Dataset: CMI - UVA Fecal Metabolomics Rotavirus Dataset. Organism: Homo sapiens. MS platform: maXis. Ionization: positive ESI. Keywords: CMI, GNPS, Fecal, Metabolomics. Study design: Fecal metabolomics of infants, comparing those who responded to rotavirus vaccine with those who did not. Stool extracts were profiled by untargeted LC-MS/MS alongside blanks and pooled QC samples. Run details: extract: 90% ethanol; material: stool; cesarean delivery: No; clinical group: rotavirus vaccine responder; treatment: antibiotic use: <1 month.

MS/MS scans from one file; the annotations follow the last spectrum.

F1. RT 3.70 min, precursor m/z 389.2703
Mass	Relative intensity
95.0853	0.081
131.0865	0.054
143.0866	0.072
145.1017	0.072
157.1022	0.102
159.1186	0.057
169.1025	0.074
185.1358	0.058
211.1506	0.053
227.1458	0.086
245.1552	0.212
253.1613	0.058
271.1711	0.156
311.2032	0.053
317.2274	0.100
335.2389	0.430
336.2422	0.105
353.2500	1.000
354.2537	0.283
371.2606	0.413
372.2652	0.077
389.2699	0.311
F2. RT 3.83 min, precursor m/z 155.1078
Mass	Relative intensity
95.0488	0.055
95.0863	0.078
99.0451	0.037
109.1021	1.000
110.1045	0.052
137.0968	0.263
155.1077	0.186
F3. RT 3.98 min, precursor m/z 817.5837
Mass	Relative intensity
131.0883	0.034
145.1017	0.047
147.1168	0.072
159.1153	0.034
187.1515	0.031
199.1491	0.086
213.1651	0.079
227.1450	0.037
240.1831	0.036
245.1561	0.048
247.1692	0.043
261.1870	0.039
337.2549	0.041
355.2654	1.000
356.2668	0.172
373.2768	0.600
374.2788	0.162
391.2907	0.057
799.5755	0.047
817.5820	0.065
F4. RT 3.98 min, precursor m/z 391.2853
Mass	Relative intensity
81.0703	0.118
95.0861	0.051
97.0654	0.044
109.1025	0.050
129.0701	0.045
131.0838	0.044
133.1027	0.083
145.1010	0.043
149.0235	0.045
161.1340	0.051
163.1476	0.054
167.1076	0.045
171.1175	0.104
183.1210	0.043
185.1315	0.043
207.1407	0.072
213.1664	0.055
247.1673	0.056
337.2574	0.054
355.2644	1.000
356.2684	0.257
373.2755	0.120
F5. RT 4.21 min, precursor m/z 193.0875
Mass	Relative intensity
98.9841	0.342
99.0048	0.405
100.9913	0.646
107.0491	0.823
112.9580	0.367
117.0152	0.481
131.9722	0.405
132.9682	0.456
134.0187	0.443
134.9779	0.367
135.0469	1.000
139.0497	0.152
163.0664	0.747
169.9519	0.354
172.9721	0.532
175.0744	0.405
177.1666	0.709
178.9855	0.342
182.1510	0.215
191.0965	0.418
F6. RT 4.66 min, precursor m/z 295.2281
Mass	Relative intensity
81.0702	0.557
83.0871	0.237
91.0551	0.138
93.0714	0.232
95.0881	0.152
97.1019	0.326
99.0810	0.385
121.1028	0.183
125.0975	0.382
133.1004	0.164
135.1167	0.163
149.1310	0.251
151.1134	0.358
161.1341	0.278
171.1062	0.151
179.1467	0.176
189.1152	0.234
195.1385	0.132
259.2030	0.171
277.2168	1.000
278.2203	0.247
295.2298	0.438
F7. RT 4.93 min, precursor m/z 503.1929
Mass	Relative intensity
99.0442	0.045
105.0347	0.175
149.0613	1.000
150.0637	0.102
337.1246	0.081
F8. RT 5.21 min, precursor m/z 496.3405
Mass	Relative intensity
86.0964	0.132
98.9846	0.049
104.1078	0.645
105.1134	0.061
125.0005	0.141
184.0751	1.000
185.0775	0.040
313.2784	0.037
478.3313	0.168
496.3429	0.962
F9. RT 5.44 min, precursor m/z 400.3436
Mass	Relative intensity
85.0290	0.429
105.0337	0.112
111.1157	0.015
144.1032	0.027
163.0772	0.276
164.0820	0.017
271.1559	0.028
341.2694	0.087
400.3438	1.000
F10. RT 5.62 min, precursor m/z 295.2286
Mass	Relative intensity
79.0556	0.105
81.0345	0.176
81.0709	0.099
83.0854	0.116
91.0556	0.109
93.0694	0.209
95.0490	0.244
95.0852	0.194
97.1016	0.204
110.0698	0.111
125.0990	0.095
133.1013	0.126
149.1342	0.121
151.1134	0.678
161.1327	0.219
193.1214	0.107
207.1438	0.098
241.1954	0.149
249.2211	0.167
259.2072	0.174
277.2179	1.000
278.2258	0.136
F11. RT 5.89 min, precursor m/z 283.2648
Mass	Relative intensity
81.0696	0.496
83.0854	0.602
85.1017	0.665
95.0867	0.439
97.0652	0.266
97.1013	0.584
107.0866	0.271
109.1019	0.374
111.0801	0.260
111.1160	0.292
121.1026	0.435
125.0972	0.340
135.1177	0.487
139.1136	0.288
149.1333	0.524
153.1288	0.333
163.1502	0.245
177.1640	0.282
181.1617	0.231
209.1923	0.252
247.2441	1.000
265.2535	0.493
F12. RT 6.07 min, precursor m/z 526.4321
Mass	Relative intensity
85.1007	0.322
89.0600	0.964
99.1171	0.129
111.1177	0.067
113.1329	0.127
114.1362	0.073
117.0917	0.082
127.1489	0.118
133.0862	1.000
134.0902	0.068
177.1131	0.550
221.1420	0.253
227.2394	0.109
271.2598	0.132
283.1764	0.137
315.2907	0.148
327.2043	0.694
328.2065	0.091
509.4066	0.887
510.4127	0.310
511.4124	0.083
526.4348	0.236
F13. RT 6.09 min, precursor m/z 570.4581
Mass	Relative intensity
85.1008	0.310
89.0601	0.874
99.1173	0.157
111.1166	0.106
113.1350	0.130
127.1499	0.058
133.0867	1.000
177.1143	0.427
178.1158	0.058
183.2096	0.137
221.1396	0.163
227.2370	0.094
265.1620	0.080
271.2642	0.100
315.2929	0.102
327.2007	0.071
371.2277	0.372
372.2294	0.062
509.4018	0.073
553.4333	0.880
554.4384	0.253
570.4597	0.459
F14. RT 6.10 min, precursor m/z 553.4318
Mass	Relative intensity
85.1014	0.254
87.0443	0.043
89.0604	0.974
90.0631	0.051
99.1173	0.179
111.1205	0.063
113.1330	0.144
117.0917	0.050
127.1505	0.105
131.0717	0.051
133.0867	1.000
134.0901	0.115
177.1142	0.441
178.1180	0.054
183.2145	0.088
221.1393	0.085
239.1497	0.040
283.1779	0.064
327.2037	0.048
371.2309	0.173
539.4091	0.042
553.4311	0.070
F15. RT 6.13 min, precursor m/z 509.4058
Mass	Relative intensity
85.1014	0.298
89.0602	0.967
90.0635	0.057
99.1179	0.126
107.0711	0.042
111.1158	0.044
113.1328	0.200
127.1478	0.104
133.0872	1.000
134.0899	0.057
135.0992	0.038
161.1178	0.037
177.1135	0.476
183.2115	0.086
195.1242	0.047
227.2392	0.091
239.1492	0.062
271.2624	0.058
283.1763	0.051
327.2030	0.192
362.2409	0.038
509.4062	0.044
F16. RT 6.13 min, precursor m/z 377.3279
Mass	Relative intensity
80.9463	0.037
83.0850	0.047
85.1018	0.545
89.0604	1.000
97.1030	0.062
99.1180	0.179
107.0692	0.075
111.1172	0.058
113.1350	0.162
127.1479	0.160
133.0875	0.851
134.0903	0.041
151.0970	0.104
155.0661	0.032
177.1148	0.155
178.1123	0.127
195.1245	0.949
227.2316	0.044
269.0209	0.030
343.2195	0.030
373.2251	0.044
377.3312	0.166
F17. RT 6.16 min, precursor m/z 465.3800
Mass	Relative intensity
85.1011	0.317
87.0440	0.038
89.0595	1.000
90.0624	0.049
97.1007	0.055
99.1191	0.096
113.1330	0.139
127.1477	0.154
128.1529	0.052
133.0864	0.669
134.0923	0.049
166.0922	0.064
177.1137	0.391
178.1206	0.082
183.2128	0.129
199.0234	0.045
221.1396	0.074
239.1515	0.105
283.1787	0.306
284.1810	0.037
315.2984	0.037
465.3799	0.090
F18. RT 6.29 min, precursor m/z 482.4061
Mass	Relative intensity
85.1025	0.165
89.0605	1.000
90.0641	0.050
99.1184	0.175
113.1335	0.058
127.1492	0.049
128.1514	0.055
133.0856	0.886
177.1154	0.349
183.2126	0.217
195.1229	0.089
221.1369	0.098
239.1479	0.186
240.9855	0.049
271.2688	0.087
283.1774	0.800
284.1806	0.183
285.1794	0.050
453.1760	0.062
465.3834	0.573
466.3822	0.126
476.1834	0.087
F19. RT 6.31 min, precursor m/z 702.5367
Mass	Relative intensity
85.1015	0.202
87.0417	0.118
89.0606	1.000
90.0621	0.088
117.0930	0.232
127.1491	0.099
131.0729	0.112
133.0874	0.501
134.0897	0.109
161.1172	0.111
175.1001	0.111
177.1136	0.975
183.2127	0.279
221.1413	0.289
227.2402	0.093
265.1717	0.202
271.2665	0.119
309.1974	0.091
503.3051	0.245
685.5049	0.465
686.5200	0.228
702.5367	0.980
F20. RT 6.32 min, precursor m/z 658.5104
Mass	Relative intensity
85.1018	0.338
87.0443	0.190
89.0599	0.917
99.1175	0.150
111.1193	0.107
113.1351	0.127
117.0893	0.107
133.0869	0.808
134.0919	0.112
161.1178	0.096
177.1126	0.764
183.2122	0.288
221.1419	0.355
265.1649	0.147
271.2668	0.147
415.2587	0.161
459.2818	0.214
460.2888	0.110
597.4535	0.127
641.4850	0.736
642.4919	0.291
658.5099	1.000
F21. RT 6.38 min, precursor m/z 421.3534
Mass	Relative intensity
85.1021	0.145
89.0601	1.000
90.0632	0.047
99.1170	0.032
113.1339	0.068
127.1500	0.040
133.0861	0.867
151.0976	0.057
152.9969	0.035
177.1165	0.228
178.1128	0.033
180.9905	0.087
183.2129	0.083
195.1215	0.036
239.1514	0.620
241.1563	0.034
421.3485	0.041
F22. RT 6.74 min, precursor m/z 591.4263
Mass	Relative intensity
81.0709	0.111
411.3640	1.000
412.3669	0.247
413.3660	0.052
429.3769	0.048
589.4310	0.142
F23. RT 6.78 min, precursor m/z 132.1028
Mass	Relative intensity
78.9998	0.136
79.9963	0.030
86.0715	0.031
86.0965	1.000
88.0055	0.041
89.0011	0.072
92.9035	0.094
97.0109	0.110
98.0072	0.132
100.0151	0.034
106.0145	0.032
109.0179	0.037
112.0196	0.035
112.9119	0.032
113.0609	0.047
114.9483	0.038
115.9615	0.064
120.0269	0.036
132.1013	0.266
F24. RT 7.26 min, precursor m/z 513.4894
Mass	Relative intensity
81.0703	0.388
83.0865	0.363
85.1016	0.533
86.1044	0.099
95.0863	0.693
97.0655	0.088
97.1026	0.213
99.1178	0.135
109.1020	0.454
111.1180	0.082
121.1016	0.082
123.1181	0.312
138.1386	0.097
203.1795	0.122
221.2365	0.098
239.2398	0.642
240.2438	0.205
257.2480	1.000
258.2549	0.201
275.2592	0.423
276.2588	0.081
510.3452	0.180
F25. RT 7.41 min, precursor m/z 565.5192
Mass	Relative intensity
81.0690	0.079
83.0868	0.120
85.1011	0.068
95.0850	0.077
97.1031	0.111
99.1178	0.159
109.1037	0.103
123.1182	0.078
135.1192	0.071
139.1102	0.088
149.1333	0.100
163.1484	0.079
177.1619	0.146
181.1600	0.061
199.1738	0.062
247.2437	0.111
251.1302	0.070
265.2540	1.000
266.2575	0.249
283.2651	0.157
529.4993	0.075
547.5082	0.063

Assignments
F1 (389.2703): Ion formula C24H37O4+; adduct and structure open. Likely class: Steroids and steroid derivatives.
Peaks:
95.0853: C7H11+
131.0865: C10H11+
143.0866: C11H11+
145.1017: C11H13+
157.1022: C12H13+
159.1186: C12H15+
169.1025: C13H13+
245.1552: C16H21O2+
271.1711: C18H23O2+
311.2032: C21H27O2+
317.2274: C24H29+
335.2389: C24H31O+
353.2500: C24H33O2+
371.2606: C24H35O3+
389.2699: C24H37O4+ precursor
F2 (155.1078): Ion formula C9H15O2+; adduct and structure open.
Peaks:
95.0488: C6H7O+
95.0863: C7H11+
109.1021: C8H13+
137.0968: C9H13O+
155.1077: C9H15O2+ precursor
F3 (817.5837): Ion formula C48H81O10+; adduct and structure open. Likely class: Steroids and steroid derivatives.
Peaks:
145.1017: C11H13+
147.1168: C11H15+
199.1491: C15H19+
213.1651: C16H21+
245.1561: C16H21O2+
337.2549: C24H33O+
355.2654: C24H35O2+
373.2768: C24H37O3+
799.5755: C48H79O9+
817.5820: C48H81O10+ precursor
Candidates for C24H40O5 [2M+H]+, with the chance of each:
cholic acid, CC(CCC(=O)O)C1CCC2C3C(O)CC4CC(O)CCC4(C)C3CC(O)C12C, p=30%
something else, p=70%
F4 (391.2853): Ion formula C24H39O4+; adduct and structure open. Likely class: Steroids and steroid derivatives.
Peaks:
81.0703: C6H9+
95.0861: C7H11+
97.0654: C6H9O+
109.1025: C8H13+
129.0701: C10H9+
133.1027: C10H13+
149.0235: C8H5O3+
161.1340: C12H17+
167.1076: C10H15O2+
171.1175: C13H15+
355.2644: C24H35O2+
373.2755: C24H37O3+
F5 (193.0875): No confident match or formula.
F6 (295.2281): Ion formula C18H31O3+; adduct and structure open.
Peaks:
81.0702: C6H9+
91.0551: C7H7+
93.0714: C7H9+
97.1019: C7H13+
99.0810: C6H11O+
121.1028: C9H13+
125.0975: C8H13O+
135.1167: C10H15+
151.1134: C10H15O+
161.1341: C12H17+
195.1385: C12H19O2+
277.2168: C18H29O2+
295.2298: C18H31O3+ precursor
F7 (503.1929): Likely formula C26H30O10 ([M+H]+, ion C26H31O10+).
Peaks:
99.0442: C5H7O2+
105.0347: C7H5O+
149.0613: C9H9O2+
337.1246: C24H17O2+
Candidates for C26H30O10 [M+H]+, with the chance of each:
O=C(CCC(=O)OCCOCCOC(=O)c1ccccc1)OCCOCCOC(=O)c1ccccc1 (in silico), p=22%
something else, p=78%
F8 (496.3405): lysophosphatidylcholine; LPC 16:0; C24H50NO7P; [M+H]+.
Peaks:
86.0964: C5H12N+
98.9846: H4O4P+
104.1078: C5H14NO+
125.0005: C2H6O4P+
184.0751: C5H15NO4P+
478.3313: C24H49NO6P+
496.3429: C24H51NO7P+ precursor
F9 (400.3436): acylcarnitine; CAR 16:0; C23H45NO4; [M+H]+.
Peaks:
85.0290: C4H5O2+
105.0337: C7H5O+
144.1032: C7H14NO2+
163.0772: C10H11O2+
341.2694: C20H37O4+
400.3438: C23H46NO4+ precursor
F10 (295.2286): Ion formula C18H31O3+; adduct and structure open.
Peaks:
79.0556: C6H7+
81.0345: C5H5O+
81.0709: C6H9+
83.0854: C6H11+
91.0556: C7H7+
95.0490: C6H7O+
95.0852: C7H11+
97.1016: C7H13+
133.1013: C10H13+
149.1342: C11H17+
151.1134: C10H15O+
161.1327: C12H17+
241.1954: C18H25+
259.2072: C18H27O+
277.2179: C18H29O2+
278.2258: C18H30O2+•
F11 (283.2648): Ion formula C18H35O2+; adduct and structure open.
Peaks:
81.0696: C6H9+
83.0854: C6H11+
85.1017: C6H13+
95.0867: C7H11+
97.0652: C6H9O+
97.1013: C7H13+
107.0866: C8H11+
109.1019: C8H13+
121.1026: C9H13+
125.0972: C8H13O+
135.1177: C10H15+
149.1333: C11H17+
153.1288: C10H17O+
209.1923: C14H25O+
247.2441: C18H31+
265.2535: C18H33O+
F12 (526.4321): Ion formula C27H60NO8+; adduct and structure open. Likely class: Organooxygen compounds.
Peaks:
85.1007: C6H13+
99.1171: C7H15+
111.1177: C8H15+
113.1329: C8H17+
117.0917: C6H13O2+
127.1489: C9H19+
221.1420: C13H19NO2+•
227.2394: C15H31O+
283.1764: C12H27O7+
327.2043: C14H31O8+
509.4066: C27H57O8+
526.4348: C27H60NO8+ precursor
F13 (570.4581): Likely formula C29H60O9 ([M+NH4]+, ion C29H64NO9+). Likely class: Organooxygen compounds.
Peaks:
85.1008: C6H13+
89.0601: C4H9O2+
99.1173: C7H15+
111.1166: C8H15+
133.0867: C6H13O3+
221.1396: C10H21O5+
271.2642: C17H35O2+
371.2277: C16H35O9+
553.4333: C29H61O9+
570.4597: C29H64NO9+ precursor
Candidates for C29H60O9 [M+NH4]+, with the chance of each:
CCCCCCCCCCCCCOCCOCCOCCOCCOCCOCCOCCOCCO, p=33%
CC(C)CCCCCCCCCCOCCOCCOCCOCCOCCOCCOCCOCCO, p=7%
something else, p=60%
F14 (553.4318): Likely formula C29H60O9 ([M+H]+, ion C29H61O9+). Likely class: Organooxygen compounds.
Peaks:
85.1014: C6H13+
87.0443: C4H7O2+
89.0604: C4H9O2+
99.1173: C7H15+
113.1330: C8H17+
117.0917: C6H13O2+
131.0717: C6H11O3+
133.0867: C6H13O3+
221.1393: C10H21O5+
239.1497: C10H23O6+
283.1779: C12H27O7+
327.2037: C14H31O8+
371.2309: C16H35O9+
553.4311: C29H61O9+ precursor
Candidates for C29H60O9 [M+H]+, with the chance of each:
CCCCCCCCCCCCCOCCOCCOCCOCCOCCOCCOCCOCCO, p=36%
CC(C)CCCCCCCCCCOCCOCCOCCOCCOCCOCCOCCOCCO, p=5%
something else, p=59%
F15 (509.4058): Likely formula C27H56O8 ([M+H]+, ion C27H57O8+). Likely class: Organooxygen compounds.
Peaks:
85.1014: C6H13+
99.1179: C7H15+
107.0711: C4H11O3+
113.1328: C8H17+
183.2115: C13H27+
195.1242: C8H19O5+
227.2392: C15H31O+
239.1492: C10H23O6+
283.1763: C12H27O7+
327.2030: C14H31O8+
509.4062: C27H57O8+ precursor
Candidates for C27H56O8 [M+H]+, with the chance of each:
CCCCCCCCCCCCCOCCOCCOCCOCCOCCOCCOCCO, p=13%
CC(C)CCCCCCCCCCOCCOCCOCCOCCOCCOCCOCCO, p=9%
something else, p=78%
F16 (377.3279): Likely formula C21H44O5 ([M+H]+, ion C21H45O5+). Likely class: Organooxygen compounds.
Peaks:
85.1018: C6H13+
99.1180: C7H15+
111.1172: C8H15+
127.1479: C9H19+
151.0970: C6H15O4+
195.1245: C8H19O5+
377.3312: C21H45O5+ precursor
Candidates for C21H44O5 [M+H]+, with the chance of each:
2-[2-[2-(2-tridecoxyethoxy)ethoxy]ethoxy]ethanol, CCCCCCCCCCCCCOCCOCCOCCOCCO, p=43%
2-[2-[2-[2-(11-methyldodecoxy)ethoxy]ethoxy]ethoxy]ethanol, CC(C)CCCCCCCCCCOCCOCCOCCOCCO, p=5%
something else, p=52%
F17 (465.3800): Likely formula C25H52O7 ([M+H]+, ion C25H53O7+). Likely class: Organooxygen compounds.
Peaks:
85.1011: C6H13+
113.1330: C8H17+
183.2128: C13H27+
239.1515: C10H23O6+
465.3799: C25H53O7+ precursor
Candidates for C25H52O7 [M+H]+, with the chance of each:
CCCCCCCCCCCCCOCCOCCOCCOCCOCCOCCO, p=30%
CC(C)CCCCCCCCCCOCCOCCOCCOCCOCCOCCO, p=5%
something else, p=65%
F18 (482.4061): Ion formula C25H56NO7+; adduct and structure open. Likely class: Organooxygen compounds.
Peaks:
85.1025: C6H13+
113.1335: C8H17+
127.1492: C9H19+
177.1154: C11H15NO+•
183.2126: C13H27+
195.1229: C8H19O5+
283.1774: C12H27O7+
465.3834: C25H53O7+
F19 (702.5367): Ion formula C35H76NO12+; adduct and structure open. Likely class: Organooxygen compounds.
Peaks:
85.1015: C6H13+
89.0606: C4H9O2+
127.1491: C9H19+
133.0874: C6H13O3+
161.1172: C8H17O3+
175.1001: C11H13NO+•
177.1136: C8H17O4+
183.2127: C13H27+
221.1413: C13H19NO2+•
702.5367: C35H76NO12+ precursor
F20 (658.5104): Ion formula C33H72NO11+; adduct and structure open. Likely class: Organooxygen compounds.
Peaks:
85.1018: C6H13+
87.0443: C4H7O2+
89.0599: C4H9O2+
99.1175: C7H15+
133.0869: C6H13O3+
161.1178: C8H17O3+
177.1126: C8H17O4+
183.2122: C13H27+
221.1419: C13H19NO2+•
265.1649: C12H25O6+
459.2818: C20H43O11+
641.4850: C33H69O11+
658.5099: C33H72NO11+ precursor
F21 (421.3534): Likely formula C23H48O6 ([M+H]+, ion C23H49O6+). Likely class: Organooxygen compounds.
Peaks:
85.1021: C6H13+
113.1339: C8H17+
151.0976: C6H15O4+
239.1514: C10H23O6+
Candidates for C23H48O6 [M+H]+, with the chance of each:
2-[2-[2-[2-(2-tridecoxyethoxy)ethoxy]ethoxy]ethoxy]ethanol, CCCCCCCCCCCCCOCCOCCOCCOCCOCCO, p=46%
CC(C)CC(C)CC(C)CC(C)COCCOCCOCCOCCOCCO, p=4%
CC(C)CC(C)CCCC(C)CCOCCOCCOCCOCCOCCO, p=3%
something else, p=47%
F22 (591.4263): Likely formula C35H58O7 ([M+H]+, ion C35H59O7+).
Peaks:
81.0709: C6H9+
411.3640: C29H47O+
429.3769: C29H49O2+
Candidates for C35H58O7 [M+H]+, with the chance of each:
CCC(CCC(C)C1CCC2C3C(=O)C=C4CC(OC5OC(CO)C(O)C(O)C5O)CCC4(C)C3CCC12C)C(C)C, p=47%
something else, p=53%
F23 (132.1028): Likely formula C6H13NO2 ([M+H]+, ion C6H14NO2+). Likely class: Carboxylic acids and derivatives.
Peaks:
86.0965: C5H12N+
132.1013: C6H14NO2+ precursor
Candidates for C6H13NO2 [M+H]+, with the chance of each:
Leucine, CC(C)CC(N)C(=O)O, p=13%
Isoleucine, CCC(C)C(N)C(=O)O, p=6%
Norleucine, CCCCC(N)C(=O)O, p=4%
something else, p=77%
F24 (513.4894): Ion formula C32H65O4+; adduct and structure open.
Peaks:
81.0703: C6H9+
83.0865: C6H11+
85.1016: C6H13+
95.0863: C7H11+
97.0655: C6H9O+
97.1026: C7H13+
99.1178: C7H15+
109.1020: C8H13+
111.1180: C8H15+
121.1016: C9H13+
123.1181: C9H15+
203.1795: C15H23+
257.2480: C16H33O2+
275.2592: C16H35O3+
F25 (565.5192): Ion formula C36H69O4+; adduct and structure open. Likely class: Fatty Acyls.
Peaks:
83.0868: C6H11+
85.1011: C6H13+
99.1178: C7H15+
123.1182: C9H15+
149.1333: C11H17+
163.1484: C12H19+
181.1600: C12H21O+
247.2437: C18H31+
265.2540: C18H33O+
283.2651: C18H35O2+
529.4993: C36H65O2+
